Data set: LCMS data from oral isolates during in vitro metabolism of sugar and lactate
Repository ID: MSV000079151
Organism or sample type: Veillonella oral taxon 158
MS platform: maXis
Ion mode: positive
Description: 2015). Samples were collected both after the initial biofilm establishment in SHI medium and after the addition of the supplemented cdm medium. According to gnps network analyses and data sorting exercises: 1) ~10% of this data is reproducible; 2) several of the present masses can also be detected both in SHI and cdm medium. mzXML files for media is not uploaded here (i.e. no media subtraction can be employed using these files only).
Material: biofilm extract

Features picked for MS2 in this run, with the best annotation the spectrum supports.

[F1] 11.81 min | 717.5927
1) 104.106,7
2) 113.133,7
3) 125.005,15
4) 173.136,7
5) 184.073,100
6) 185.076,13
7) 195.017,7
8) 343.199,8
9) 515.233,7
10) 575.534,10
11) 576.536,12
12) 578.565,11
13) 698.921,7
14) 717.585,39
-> Lipid: SM 35:1;O2 (C40H81N2O6P, [M+H]+). Sum composition; the individual chains are not resolved.
Assigned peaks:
717.585 = C40H82N2O6P+ precursor
576.536 = C37H70NO3+ loss of C3H12NO3P
113.133 = C8H17+
104.106 = C5H14NO+

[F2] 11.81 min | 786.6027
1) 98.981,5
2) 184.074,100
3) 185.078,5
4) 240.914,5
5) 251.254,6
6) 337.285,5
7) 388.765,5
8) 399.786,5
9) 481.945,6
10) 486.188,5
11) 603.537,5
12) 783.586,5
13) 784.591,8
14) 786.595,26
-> Fragments are those of a phosphatidylcholine. Mass fits PC 36:2, C44H84NO8P, as [M+H]+.
Assigned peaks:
603.537 = C39H71O4+ loss of C5H14NO4P

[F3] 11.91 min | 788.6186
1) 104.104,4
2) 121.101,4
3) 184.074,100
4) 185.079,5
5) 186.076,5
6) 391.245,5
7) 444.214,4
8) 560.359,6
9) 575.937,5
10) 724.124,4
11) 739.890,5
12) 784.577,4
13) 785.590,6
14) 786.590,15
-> Level 3: PC 36:1 | C44H86NO8P | [M+H]+. Sum composition; the individual chains are not resolved.
Assigned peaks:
121.101 = C9H13+

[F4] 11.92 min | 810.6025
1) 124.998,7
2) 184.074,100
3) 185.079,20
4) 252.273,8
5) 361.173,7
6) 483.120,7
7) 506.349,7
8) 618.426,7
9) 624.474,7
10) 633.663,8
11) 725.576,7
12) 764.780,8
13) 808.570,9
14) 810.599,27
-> [M+H]+ of PC 38:4, C46H84NO8P (rule-based lipid annotation).
Assigned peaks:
810.599 = C46H85NO8P+ precursor
624.474 = C36H67NO5P+ loss of C10H18O3
124.998 = C2H6O4P+

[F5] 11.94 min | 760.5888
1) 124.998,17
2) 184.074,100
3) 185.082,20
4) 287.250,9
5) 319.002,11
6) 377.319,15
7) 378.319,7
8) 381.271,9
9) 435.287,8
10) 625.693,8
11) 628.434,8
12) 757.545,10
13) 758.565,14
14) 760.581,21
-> Lipid: PC 34:1 (C42H82NO8P, [M+H]+). Only the total of carbons and double bonds is known.
Assigned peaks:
760.581 = C42H83NO8P+ precursor
435.287 = C22H44O6P+
185.082 = C9H13O4+
124.998 = C2H6O4P+

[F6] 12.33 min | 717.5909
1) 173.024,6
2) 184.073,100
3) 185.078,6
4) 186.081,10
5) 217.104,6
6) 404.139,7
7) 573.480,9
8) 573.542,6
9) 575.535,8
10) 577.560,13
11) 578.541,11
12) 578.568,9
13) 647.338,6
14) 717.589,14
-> Lipid: SM 35:1;O2 (C40H81N2O6P, [M+H]+). Sum composition; the individual chains are not resolved.

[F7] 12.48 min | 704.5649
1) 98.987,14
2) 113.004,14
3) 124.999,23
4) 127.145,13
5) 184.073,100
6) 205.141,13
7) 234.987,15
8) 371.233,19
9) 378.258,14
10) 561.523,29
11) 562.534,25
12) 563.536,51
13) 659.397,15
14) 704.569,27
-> ether phosphatidylcholine; PC O-31:1; C39H78NO7P; [M+H]+.
Assigned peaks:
563.536 = C37H71O3+ loss of C2H8NO4P
562.534 = C33H73NO3P+ loss of C6H6O4
561.523 = C37H69O3+ loss of C2H10NO4P
205.141 = C10H21O4+
124.999 = C2H6O4P+

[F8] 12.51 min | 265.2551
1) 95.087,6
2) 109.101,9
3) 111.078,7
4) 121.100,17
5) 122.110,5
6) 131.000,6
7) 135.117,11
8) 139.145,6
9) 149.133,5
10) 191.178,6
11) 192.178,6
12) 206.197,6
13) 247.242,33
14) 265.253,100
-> The ion is C18H33O+.
Assigned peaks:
265.253 = C18H33O+ precursor
247.242 = C18H31+ loss of H2O
191.178 = C14H23+ loss of C4H10O
149.133 = C11H17+ loss of C7H16O
135.117 = C10H15+ loss of C8H18O
121.100 = C9H13+ loss of C9H20O
109.101 = C8H13+ loss of C10H20O
95.087 = C7H11+ loss of C11H22O

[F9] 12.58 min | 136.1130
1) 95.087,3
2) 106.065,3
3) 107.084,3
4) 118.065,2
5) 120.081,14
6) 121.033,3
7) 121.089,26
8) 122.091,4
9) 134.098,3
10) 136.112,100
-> The ion is C9H14N+. Class: Pyridines and derivatives.
Assigned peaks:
136.112 = C9H14N+ precursor
120.081 = C8H10N+ loss of CH4
107.084 = C8H11+ loss of CH3N
106.065 = C7H8N+ loss of C2H6

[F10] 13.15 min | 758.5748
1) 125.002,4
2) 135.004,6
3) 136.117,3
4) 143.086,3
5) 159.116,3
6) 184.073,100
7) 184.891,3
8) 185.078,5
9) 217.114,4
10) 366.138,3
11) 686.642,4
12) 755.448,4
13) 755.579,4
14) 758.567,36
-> Fragments are those of a phosphatidylcholine. Mass fits PC 34:2, C42H80NO8P, as [M+H]+.
Assigned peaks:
758.567 = C42H81NO8P+ precursor
184.073 = C5H15NO4P+

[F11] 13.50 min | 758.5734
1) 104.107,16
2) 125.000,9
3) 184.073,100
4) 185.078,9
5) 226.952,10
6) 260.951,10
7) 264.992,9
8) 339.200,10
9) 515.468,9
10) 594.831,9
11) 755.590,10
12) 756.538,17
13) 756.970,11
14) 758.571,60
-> [M+H]+ of PC 34:2, C42H80NO8P (rule-based lipid annotation).
Assigned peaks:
758.571 = C42H81NO8P+ precursor
184.073 = C5H15NO4P+
125.000 = C2H6O4P+
104.107 = C5H14NO+

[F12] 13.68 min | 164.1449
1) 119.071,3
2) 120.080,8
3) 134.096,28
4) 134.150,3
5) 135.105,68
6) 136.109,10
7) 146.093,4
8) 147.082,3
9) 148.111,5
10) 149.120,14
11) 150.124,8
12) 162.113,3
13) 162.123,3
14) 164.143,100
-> C11H18N+; most likely C11H17N as [M+H]+. No structure assigned. Class: Pyridines and derivatives.
Assigned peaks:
164.143 = C11H18N+ precursor
148.111 = C10H14N+ loss of CH4
134.096 = C9H12N+ loss of C2H6
120.080 = C8H10N+ loss of C3H8

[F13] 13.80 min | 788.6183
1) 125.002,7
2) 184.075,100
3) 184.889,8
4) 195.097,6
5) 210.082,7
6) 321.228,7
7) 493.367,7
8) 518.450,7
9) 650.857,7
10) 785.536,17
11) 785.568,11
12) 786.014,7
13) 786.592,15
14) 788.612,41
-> Level 3: PC 36:1 | C44H86NO8P | [M+H]+.
Assigned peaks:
788.612 = C44H87NO8P+ precursor
518.450 = C33H60NO3+

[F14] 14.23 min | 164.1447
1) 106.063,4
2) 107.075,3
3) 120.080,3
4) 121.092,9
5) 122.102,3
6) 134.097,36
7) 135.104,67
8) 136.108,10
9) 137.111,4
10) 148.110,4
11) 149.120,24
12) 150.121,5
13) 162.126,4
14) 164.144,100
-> C11H18N+; most likely C11H17N as [M+H]+. No structure assigned. Class: Pyridines and derivatives.
Assigned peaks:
164.144 = C11H18N+ precursor
148.110 = C10H14N+ loss of CH4
134.097 = C9H12N+ loss of C2H6
120.080 = C8H10N+ loss of C3H8
